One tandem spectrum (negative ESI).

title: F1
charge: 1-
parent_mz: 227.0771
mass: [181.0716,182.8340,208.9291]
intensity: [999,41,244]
assignment: ["C6H13O6- (loss of CH2O2)",null,null]
Result: Ion formula C7H15O8-; adduct and structure open. Elutes at 393 s. Energy setting: 35.

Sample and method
Listed for the study as a whole: Petroselinum crispum, blank sample
Acquired on: LTQ-FT (Thermo Fisher Scientific)
This injection: cultivar: Paramount; treatment: greenhouse grown, 34S labeled; organism: Petroselinum crispum; tissue: shoot
Project: LC-MS analysis of parsley
Accession: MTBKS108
